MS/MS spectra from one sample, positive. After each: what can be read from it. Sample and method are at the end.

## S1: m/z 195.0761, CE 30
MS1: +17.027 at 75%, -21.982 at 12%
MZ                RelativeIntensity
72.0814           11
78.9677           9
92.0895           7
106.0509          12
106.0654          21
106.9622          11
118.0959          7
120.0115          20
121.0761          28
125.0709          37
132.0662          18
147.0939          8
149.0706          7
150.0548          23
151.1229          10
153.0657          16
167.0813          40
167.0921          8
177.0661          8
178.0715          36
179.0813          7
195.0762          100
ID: The ion is C9H11N2O3+. Confidence 0.99. tR 4.3 min.
Peak assignments: 106.0509: C3H8NO3+ loss of C6H3N; 106.0654: C7H8N+ loss of C2H3NO3; 121.0761: C7H9N2+ loss of C2H2O3; 125.0709: C6H9N2O+ loss of C3H2O2; 149.0706: C8H9N2O+ loss of CH2O2; 150.0548: C8H8NO2+ loss of CH3NO; 153.0657: C7H9N2O2+ loss of C2H2O; 167.0813: C8H11N2O2+ loss of CO; 177.0661: C9H9N2O2+ loss of H2O; 195.0762: C9H11N2O3+ (precursor)

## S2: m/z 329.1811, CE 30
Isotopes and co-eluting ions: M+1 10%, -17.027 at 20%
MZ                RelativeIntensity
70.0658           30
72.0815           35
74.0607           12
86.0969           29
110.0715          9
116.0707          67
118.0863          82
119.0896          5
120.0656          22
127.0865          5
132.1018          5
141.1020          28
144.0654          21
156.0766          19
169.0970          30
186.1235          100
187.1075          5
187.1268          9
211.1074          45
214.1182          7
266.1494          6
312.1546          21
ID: Tentative composition C14H25N4O5+. Another ion of the same compound would help confirm this. Confidence 0.77. tR 4.0 min.
Peak assignments: 70.0658: C4H8N+; 72.0815: C4H10N+; 74.0607: C3H8NO+; 86.0969: C5H12N+; 110.0715: C5H8N3+; 116.0707: C5H10NO2+; 118.0863: C5H12NO2+; 120.0656: C4H10NO3+; 127.0865: C6H11N2O+; 132.1018: C6H14NO2+; 141.1020: C7H13N2O+; 144.0654: C6H10NO3+; 156.0766: C6H10N3O2+; 169.0970: C8H13N2O2+; 186.1235: C8H16N3O2+; 187.1075: C8H15N2O3+; 211.1074: C10H15N2O3+; 214.1182: C9H16N3O3+; 266.1494: C13H20N3O3+ loss of CH5NO2; 312.1546: C14H22N3O5+ loss of NH3

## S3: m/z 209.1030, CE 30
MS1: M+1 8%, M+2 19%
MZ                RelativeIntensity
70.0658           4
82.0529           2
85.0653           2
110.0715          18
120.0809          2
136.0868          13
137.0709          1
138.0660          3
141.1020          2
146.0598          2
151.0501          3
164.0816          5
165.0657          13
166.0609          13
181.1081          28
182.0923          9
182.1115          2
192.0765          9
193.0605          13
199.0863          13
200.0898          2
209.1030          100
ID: The ion is C9H13N4O2+. Class: Carboxylic acids and derivatives. Confidence 1.00. tR 4.0 min.
Peak assignments: 70.0658: C4H8N+; 85.0653: C5H9O+; 110.0715: C5H8N3+ loss of C4H5NO2; 120.0809: C8H10N+ loss of CH3N3O2; 136.0868: C7H10N3+ loss of C2H3NO2; 137.0709: C7H9N2O+ loss of C2H4N2O; 138.0660: C6H8N3O+ loss of C3H5NO; 141.1020: C7H13N2O+ loss of C2N2O; 151.0501: C7H7N2O2+ loss of C2H6N2; 164.0816: C8H10N3O+ loss of CH3NO; 165.0657: C8H9N2O2+ loss of CH4N2; 166.0609: C7H8N3O2+ loss of C2H5N; 181.1081: C8H13N4O+ loss of CO; 182.0923: C8H12N3O2+ loss of HCN; 192.0765: C9H10N3O2+ loss of NH3; 209.1030: C9H13N4O2+ (precursor)

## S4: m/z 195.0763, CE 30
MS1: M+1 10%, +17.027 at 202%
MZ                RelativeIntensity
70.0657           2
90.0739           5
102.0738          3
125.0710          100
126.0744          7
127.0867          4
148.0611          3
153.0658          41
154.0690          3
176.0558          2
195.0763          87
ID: The ion is C9H11N2O3+. Confidence 1.00. tR 3.9 min.
Peak assignments: 125.0710: C6H9N2O+ loss of C3H2O2; 153.0658: C7H9N2O2+ loss of C2H2O; 195.0763: C9H11N2O3+ (precursor)
Chance of each structure for C9H12N2O4 [M+H-H2O]+: O=C(O)CC1NC(=O)C2CCCN2C1=O 0.35; other 0.65

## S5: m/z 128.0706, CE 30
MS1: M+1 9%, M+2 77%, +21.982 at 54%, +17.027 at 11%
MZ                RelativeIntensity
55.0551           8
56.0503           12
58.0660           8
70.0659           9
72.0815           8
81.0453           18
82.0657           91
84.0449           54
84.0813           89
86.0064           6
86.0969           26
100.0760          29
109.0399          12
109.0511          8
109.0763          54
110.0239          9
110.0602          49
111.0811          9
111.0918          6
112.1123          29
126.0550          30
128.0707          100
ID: The ion is C6H10NO2+. Confidence 0.97. tR 4.1 min.
Peak assignments: 55.0551: C4H7+ loss of C2H3NO2; 56.0503: C3H6N+ loss of C3H4O2; 58.0660: C3H8N+ loss of C3H2O2; 70.0659: C4H8N+ loss of C2H2O2; 72.0815: C4H10N+ loss of C2O2; 82.0657: C5H8N+ loss of CH2O2; 84.0449: C4H6NO+ loss of C2H4O; 84.0813: C5H10N+ loss of CO2; 100.0760: C5H10NO+ loss of CO; 110.0602: C6H8NO+ loss of H2O; 128.0707: C6H10NO2+ (precursor)

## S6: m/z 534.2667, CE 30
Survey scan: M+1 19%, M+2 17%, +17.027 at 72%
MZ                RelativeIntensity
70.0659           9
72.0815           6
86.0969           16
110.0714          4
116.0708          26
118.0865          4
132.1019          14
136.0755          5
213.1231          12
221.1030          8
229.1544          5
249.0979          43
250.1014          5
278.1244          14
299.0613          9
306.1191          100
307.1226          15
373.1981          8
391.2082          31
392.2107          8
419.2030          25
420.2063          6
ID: C24H36N7O7+; most likely C24H35N7O7 as [M+H]+. No structure assigned. Class: Polypeptides. Confidence 0.96. tR 4.3 min.
Peak assignments: 70.0659: C4H8N+; 72.0815: C4H10N+; 86.0969: C5H12N+; 116.0708: C5H10NO2+; 118.0865: C5H12NO2+; 132.1019: C6H14NO2+; 136.0755: C8H10NO+; 213.1231: C10H17N2O3+; 229.1544: C11H21N2O3+; 306.1191: C13H16N5O4+; 391.2082: C18H27N6O4+; 419.2030: C19H27N6O5+

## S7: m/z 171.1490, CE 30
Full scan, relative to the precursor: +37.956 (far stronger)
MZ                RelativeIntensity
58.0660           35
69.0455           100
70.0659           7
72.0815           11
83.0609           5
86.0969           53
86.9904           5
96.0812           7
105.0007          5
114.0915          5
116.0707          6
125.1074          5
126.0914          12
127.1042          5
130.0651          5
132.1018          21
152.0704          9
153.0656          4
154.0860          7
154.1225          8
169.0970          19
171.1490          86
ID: The ion is C9H19N2O+. Confidence 0.92. tR 4.1 min.
Peak assignments: 58.0660: C3H8N+; 69.0455: C3H5N2+; 70.0659: C4H8N+; 72.0815: C4H10N+ loss of C5H9NO; 83.0609: C4H7N2+ loss of C5H12O; 86.0969: C5H12N+ loss of C4H7NO; 96.0812: C6H10N+ loss of C3H9NO; 114.0915: C6H12NO+ loss of C3H7N; 125.1074: C7H13N2+ loss of C2H6O; 126.0914: C7H12NO+ loss of C2H7N; 154.1225: C9H16NO+ loss of NH3; 171.1490: C9H19N2O+ (precursor)

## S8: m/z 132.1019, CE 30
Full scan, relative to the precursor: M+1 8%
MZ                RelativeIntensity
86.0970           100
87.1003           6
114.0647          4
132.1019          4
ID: The ion is C6H14NO2+. Class: Carboxylic acids and derivatives. May be an in-source fragment. Confidence 1.00. tR 3.8 min.
Peak assignments: 86.0970: C5H12N+ loss of CH2O2; 132.1019: C6H14NO2+ (precursor)

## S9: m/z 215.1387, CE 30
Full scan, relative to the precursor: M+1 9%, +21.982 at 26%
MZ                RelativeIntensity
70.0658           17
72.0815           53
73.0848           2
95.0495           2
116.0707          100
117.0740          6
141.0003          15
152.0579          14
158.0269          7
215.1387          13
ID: C10H19N2O3+; most likely C10H18N2O3 as [M+H]+. No structure assigned. Class: Carboxylic acids and derivatives. Confidence 0.96. tR 4.1 min.
Peak assignments: 70.0658: C4H8N+; 72.0815: C4H10N+; 116.0707: C5H10NO2+ loss of C5H9NO; 215.1387: C10H19N2O3+ (precursor)
Chance of each structure for C10H18N2O3 [M+H]+: Valylproline, CC(C)C(N)C(=O)N1CCCC1C(=O)O 0.30; other 0.70

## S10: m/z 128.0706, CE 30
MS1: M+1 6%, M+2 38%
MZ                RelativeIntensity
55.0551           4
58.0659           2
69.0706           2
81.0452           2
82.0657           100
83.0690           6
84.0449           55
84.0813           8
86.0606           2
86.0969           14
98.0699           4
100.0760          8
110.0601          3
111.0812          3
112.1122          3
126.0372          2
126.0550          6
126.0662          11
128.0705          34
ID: The ion is C6H10NO2+. Confidence 0.97. tR 4.4 min.
Peak assignments: 55.0551: C4H7+ loss of C2H3NO2; 82.0657: C5H8N+ loss of CH2O2; 84.0449: C4H6NO+ loss of C2H4O; 84.0813: C5H10N+ loss of CO2; 100.0760: C5H10NO+ loss of CO; 128.0705: C6H10NO2+ (precursor)

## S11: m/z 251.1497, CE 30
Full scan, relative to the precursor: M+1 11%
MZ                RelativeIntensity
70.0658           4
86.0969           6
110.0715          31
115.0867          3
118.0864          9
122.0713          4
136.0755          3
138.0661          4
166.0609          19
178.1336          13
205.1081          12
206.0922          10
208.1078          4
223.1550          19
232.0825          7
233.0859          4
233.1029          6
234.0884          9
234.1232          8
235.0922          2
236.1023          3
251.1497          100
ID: Tentative composition C12H19N4O2+. Class: Carboxylic acids and derivatives. Confidence 0.83. tR 4.1 min.
Peak assignments: 70.0658: C4H8N+; 86.0969: C5H12N+; 110.0715: C5H8N3+; 115.0867: C5H11N2O+; 118.0864: C5H12NO2+; 122.0713: C6H8N3+; 136.0755: C8H10NO+; 138.0661: C6H8N3O+; 166.0609: C7H8N3O2+ loss of C5H11N; 178.1336: C10H16N3+ loss of C2H3NO2; 205.1081: C10H13N4O+ loss of C2H6O; 206.0922: C10H12N3O2+ loss of C2H7N; 208.1078: C10H14N3O2+ loss of C2H5N; 223.1550: C11H19N4O+ loss of CO; 234.1232: C12H16N3O2+ loss of NH3; 251.1497: C12H19N4O2+ (precursor)

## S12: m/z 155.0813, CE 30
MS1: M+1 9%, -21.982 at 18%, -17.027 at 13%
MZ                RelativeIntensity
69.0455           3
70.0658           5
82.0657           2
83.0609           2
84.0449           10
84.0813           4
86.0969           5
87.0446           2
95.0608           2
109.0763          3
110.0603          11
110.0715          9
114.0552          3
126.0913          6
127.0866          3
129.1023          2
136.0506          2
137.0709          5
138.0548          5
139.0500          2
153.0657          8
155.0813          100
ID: The ion is C7H11N2O2+. Confidence 1.00. tR 4.3 min.
Peak assignments: 69.0455: C3H5N2+ loss of C4H6O2; 70.0658: C4H8N+ loss of C3H3NO2; 82.0657: C5H8N+ loss of C2H3NO2; 83.0609: C4H7N2+ loss of C3H4O2; 84.0449: C4H6NO+ loss of C3H5NO; 84.0813: C5H10N+ loss of C2HNO2; 87.0446: C4H7O2+ loss of C3H4N2; 95.0608: C5H7N2+ loss of C2H4O2; 109.0763: C6H9N2+ loss of CH2O2; 110.0603: C6H8NO+ loss of CH3NO; 114.0552: C5H8NO2+ loss of C2H3N; 127.0866: C6H11N2O+ loss of CO; 137.0709: C7H9N2O+ loss of H2O; 138.0548: C7H8NO2+ loss of NH3; 139.0500: C6H7N2O2+ loss of CH4; 155.0813: C7H11N2O2+ (precursor)

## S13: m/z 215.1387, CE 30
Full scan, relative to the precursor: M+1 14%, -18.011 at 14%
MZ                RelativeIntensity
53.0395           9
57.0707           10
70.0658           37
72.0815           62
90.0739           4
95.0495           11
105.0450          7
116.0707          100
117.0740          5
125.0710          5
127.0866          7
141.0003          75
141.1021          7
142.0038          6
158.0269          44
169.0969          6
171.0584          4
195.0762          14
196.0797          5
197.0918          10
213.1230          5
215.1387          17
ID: C10H19N2O3+; most likely C10H18N2O3 as [M+H]+. No structure assigned. Class: Carboxylic acids and derivatives. Confidence 0.99. tR 4.3 min.
Peak assignments: 53.0395: C4H5+; 57.0707: C4H9+; 70.0658: C4H8N+; 72.0815: C4H10N+; 95.0495: C6H7O+; 105.0450: C6H5N2+; 116.0707: C5H10NO2+ loss of C5H9NO; 125.0710: C6H9N2O+ loss of C4H10O2; 127.0866: C6H11N2O+ loss of C4H8O2; 141.1021: C7H13N2O+ loss of C3H6O2; 169.0969: C8H13N2O2+ loss of C2H6O; 215.1387: C10H19N2O3+ (precursor)

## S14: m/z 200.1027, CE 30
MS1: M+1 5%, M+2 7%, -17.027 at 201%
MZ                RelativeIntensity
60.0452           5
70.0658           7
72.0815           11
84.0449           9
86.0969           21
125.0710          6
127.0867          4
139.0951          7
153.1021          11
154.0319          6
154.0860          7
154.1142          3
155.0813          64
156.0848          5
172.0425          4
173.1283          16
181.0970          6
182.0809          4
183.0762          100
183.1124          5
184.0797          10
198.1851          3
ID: The ion is C8H14N3O3+. Confidence 0.99. tR 4.1 min.
Peak assignments: 60.0452: C2H6NO+; 70.0658: C4H8N+; 72.0815: C4H10N+; 84.0449: C4H6NO+; 86.0969: C5H12N+; 125.0710: C6H9N2O+ loss of C2H5NO2; 155.0813: C7H11N2O2+ loss of CH3NO; 183.0762: C8H11N2O3+ loss of NH3

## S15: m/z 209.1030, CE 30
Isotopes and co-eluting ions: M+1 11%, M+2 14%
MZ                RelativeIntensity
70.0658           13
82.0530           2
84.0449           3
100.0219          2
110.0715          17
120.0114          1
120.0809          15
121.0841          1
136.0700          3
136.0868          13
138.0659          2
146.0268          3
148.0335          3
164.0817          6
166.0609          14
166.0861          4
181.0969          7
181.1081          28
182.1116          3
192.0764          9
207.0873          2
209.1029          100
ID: C9H13N4O2+; most likely C9H12N4O2 as [M+H]+. No structure assigned. Class: Carboxylic acids and derivatives. Confidence 0.85. tR 4.3 min.
Peak assignments: 70.0658: C4H8N+; 84.0449: C4H6NO+; 110.0715: C5H8N3+ loss of C4H5NO2; 120.0809: C8H10N+ loss of CH3N3O2; 136.0868: C7H10N3+ loss of C2H3NO2; 138.0659: C6H8N3O+ loss of C3H5NO; 164.0817: C8H10N3O+ loss of CH3NO; 166.0609: C7H8N3O2+ loss of C2H5N; 181.1081: C8H13N4O+ loss of CO; 192.0764: C9H10N3O2+ loss of NH3; 209.1029: C9H13N4O2+ (precursor)

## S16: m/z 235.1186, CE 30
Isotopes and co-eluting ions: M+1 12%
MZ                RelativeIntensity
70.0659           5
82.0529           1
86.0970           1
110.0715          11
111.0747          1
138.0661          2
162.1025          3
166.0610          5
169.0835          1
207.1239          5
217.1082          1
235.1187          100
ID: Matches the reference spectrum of Cyclo(his-pro). Formula C11H14N4O2, ion [M+H]+, structure O=C1NC(Cc2cnc[nH]2)C(=O)N2CCCC12. tR 3.9 min.
Peak assignments: 70.0659: C4H8N+ pyrrolinium (proline/pyrrolidine immonium); 110.0715: C5H8N3+ histidine immonium; 138.0661: C6H8N3O+ loss of C5H7NO; 162.1025: C9H12N3+ loss of C2H3NO2; 166.0610: C7H8N3O2+ loss of C4H7N; 207.1239: C10H15N4O+ loss of CO; 217.1082: C11H13N4O+ loss of H2O; 235.1187: C11H15N4O2+ (precursor)

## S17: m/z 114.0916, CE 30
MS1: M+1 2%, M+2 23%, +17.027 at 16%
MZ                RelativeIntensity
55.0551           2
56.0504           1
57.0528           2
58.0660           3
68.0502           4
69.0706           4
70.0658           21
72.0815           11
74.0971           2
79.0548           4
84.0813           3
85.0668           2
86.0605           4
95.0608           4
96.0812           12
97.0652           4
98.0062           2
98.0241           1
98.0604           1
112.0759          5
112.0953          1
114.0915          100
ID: C6H12NO+; most likely C6H11NO as [M+H]+. No structure assigned. Confidence 0.74. tR 3.8 min.
Peak assignments: 55.0551: C4H7+ loss of C2H5NO; 56.0504: C3H6N+ loss of C3H6O; 58.0660: C3H8N+ loss of C3H4O; 68.0502: C4H6N+ loss of C2H6O; 69.0706: C5H9+ loss of CH3NO; 70.0658: C4H8N+ loss of C2H4O; 72.0815: C4H10N+ loss of C2H2O; 79.0548: C6H7+ loss of H2O + NH3; 84.0813: C5H10N+ loss of CH2O; 86.0605: C4H8NO+ loss of C2H4; 96.0812: C6H10N+ loss of H2O; 97.0652: C6H9O+ loss of NH3; 98.0604: C5H8NO+ loss of CH4; 114.0915: C6H12NO+ (precursor)

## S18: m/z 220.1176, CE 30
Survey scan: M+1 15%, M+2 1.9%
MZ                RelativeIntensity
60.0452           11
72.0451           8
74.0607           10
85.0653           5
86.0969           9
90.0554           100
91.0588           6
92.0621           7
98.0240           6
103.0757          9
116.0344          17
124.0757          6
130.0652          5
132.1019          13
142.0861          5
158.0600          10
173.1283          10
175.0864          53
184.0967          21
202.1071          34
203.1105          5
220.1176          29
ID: C9H17NO5, seen as [M+H]+; assigned to pantothenic acid, CC(C)(CO)C(O)C(=O)NCCC(=O)O. Confidence 0.93. tR 4.5 min.
Peak assignments: 60.0452: C2H6NO+; 72.0451: C3H6NO+; 74.0607: C3H8NO+; 85.0653: C5H9O+; 86.0969: C5H12N+; 90.0554: C3H8NO2+; 98.0240: C4H4NO2+; 103.0757: C5H11O2+; 116.0344: C4H6NO3+; 124.0757: C7H10NO+ loss of C2H8O4; 130.0652: C9H8N+ loss of H10O5; 132.1019: C6H14NO2+ loss of C3H4O3; 142.0861: C7H12NO2+ loss of C2H6O3; 184.0967: C9H14NO3+ loss of 2 H2O; 202.1071: C9H16NO4+ loss of H2O; 220.1176: C9H18NO5+ (precursor)
Chance of each structure for C9H17NO5 [M+H]+: pantothenic acid, CC(C)(CO)C(O)C(=O)NCCC(=O)O 0.93; other 0.07

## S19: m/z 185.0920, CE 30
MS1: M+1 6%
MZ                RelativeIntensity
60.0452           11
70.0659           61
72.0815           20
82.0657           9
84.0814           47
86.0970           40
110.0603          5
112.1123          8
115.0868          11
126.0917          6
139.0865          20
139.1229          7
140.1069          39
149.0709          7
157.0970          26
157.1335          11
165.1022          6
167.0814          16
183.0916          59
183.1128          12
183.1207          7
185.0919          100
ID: The ion is C8H13N2O3+. Confidence 0.98. tR 3.8 min.
Peak assignments: 60.0452: C2H6NO+; 70.0659: C4H8N+; 72.0815: C4H10N+; 82.0657: C5H8N+; 84.0814: C5H10N+; 86.0970: C5H12N+ loss of C3HNO3; 110.0603: C6H8NO+ loss of C2H5NO2; 115.0868: C5H11N2O+ loss of C3H2O2; 126.0917: C7H12NO+ loss of CHNO2; 139.0865: C7H11N2O+ loss of CH2O2; 149.0709: C8H9N2O+ loss of 2 H2O; 157.0970: C7H13N2O2+ loss of CO; 167.0814: C8H11N2O2+ loss of H2O; 185.0919: C8H13N2O3+ (precursor)

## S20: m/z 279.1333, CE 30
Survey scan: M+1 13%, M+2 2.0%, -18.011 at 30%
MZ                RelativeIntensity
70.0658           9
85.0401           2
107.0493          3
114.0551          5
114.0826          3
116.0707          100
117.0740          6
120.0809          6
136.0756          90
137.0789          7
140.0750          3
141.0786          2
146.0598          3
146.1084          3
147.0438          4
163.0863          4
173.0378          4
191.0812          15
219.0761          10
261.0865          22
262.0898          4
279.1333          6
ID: Tentative: tyrosyl-proline (C14H18N2O4, [M+H]+), NC(Cc1ccc(O)cc1)C(=O)N1CCCC1C(=O)O, or a close isomer. Compound class: Organic acids and derivatives > Carboxylic acids and derivatives. tR 4.4 min.
Peak assignments: 70.0658: C4H8N+; 114.0551: C5H8NO2+; 116.0707: C5H10NO2+; 120.0809: C8H10N+; 136.0756: C8H10NO+; 147.0438: C9H7O2+; 279.1333: C14H19N2O4+ (precursor)

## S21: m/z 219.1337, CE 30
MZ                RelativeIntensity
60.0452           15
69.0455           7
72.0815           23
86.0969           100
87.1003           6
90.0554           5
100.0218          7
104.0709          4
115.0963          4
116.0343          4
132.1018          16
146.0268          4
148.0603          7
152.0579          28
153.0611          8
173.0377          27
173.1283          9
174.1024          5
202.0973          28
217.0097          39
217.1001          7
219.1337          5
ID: C9H19N2O4+; most likely C9H18N2O4 as [M+H]+. No structure assigned. Class: Carboxylic acids and derivatives. Confidence 1.00. tR 4.1 min.
Peak assignments: 60.0452: C2H6NO+; 69.0455: C3H5N2+; 72.0815: C4H10N+; 86.0969: C5H12N+; 90.0554: C3H8NO2+; 116.0343: C4H6NO3+; 132.1018: C6H14NO2+ loss of C3H5NO2; 148.0603: C5H10NO4+ loss of C4H9N; 173.1283: C8H17N2O2+ loss of CH2O2; 219.1337: C9H19N2O4+ (precursor)

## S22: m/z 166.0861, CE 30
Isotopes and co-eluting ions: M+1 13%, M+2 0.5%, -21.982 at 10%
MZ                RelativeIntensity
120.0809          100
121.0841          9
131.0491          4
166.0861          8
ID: [M+H]+, C9H11NO2, NC(Cc1ccccc1)C(=O)O, Phenylalanine [level 2]. Belongs to Organic acids and derivatives / Carboxylic acids and derivatives. tR 4.3 min.
Peak assignments: 120.0809: C8H10N+ loss of CH2O2; 131.0491: C9H7O+ loss of H2O + NH3; 166.0861: C9H12NO2+ (precursor)

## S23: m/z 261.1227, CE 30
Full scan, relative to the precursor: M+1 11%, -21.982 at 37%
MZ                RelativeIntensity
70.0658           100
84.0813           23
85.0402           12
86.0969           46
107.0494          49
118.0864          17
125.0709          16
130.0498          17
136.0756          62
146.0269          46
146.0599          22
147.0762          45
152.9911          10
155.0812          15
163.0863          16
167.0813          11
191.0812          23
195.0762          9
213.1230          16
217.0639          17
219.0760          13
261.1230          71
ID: cyclo(tyrosyl-prolyl), O=C1NC(Cc2ccc(O)cc2)C(=O)N2CCCC12 or a close isomer (C14H16N2O3, [M+H]+). Confidence 0.92. tR 4.4 min.
Peak assignments: 70.0658: C4H8N+; 84.0813: C5H10N+; 85.0402: C3H5N2O+; 86.0969: C5H12N+; 107.0494: C7H7O+; 118.0864: C5H12NO2+; 125.0709: C6H9N2O+; 130.0498: C5H8NO3+; 136.0756: C8H10NO+; 146.0599: C9H8NO+; 147.0762: C5H11N2O3+; 155.0812: C7H11N2O2+; 163.0863: C9H11N2O+ loss of C5H6O2; 167.0813: C8H11N2O2+ loss of C6H6O; 191.0812: C10H11N2O2+ loss of C4H6O; 195.0762: C9H11N2O3+ loss of C5H6; 219.0760: C11H11N2O3+ loss of C3H6; 261.1230: C14H17N2O3+ (precursor)
Chance of each structure for C14H16N2O3 [M+H]+: cyclo(tyrosyl-prolyl), O=C1NC(Cc2ccc(O)cc2)C(=O)N2CCCC12 0.15; other 0.85

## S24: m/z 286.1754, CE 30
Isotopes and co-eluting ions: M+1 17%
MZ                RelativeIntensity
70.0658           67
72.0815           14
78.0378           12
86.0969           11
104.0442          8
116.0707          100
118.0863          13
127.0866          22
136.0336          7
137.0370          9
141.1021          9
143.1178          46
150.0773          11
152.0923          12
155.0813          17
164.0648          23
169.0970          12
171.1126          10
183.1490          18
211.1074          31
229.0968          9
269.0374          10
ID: C13H24N3O4+; most likely C13H23N3O4 as [M+H]+. No structure assigned. Confidence 0.98. tR 4.1 min.
Peak assignments: 70.0658: C4H8N+; 72.0815: C4H10N+; 86.0969: C5H12N+; 116.0707: C5H10NO2+; 118.0863: C5H12NO2+; 127.0866: C6H11N2O+; 141.1021: C7H13N2O+; 143.1178: C7H15N2O+; 150.0773: C5H12NO4+; 152.0923: C5H14NO4+; 155.0813: C7H11N2O2+; 169.0970: C8H13N2O2+; 171.1126: C8H15N2O2+; 183.1490: C10H19N2O+; 211.1074: C10H15N2O3+ loss of C3H9NO

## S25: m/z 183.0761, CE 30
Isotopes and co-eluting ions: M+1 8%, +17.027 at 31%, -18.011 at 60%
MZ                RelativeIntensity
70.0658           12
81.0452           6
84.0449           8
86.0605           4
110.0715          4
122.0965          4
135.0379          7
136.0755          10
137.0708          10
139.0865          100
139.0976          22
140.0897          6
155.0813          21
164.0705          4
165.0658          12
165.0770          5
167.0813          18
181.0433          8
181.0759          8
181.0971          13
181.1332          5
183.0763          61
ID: The ion is C8H11N2O3+. Confidence 0.99. tR 4.1 min.
Peak assignments: 70.0658: C4H8N+; 81.0452: C4H5N2+; 84.0449: C4H6NO+ loss of C4H5NO2; 137.0708: C7H9N2O+ loss of CH2O2; 139.0865: C7H11N2O+ loss of CO2; 155.0813: C7H11N2O2+ loss of CO; 165.0658: C8H9N2O2+ loss of H2O; 183.0763: C8H11N2O3+ (precursor)

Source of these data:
Organism or sample type: Mus musculus gut microbiota
MS platform: Thermo Q Exactive Orbitrap
Run details: material: culture medium of fecal microbiota; treatment: 13C-inulin; dose: 4 g/L; method: HILIC positive mode; time: 24 h; matrix: Media
Study: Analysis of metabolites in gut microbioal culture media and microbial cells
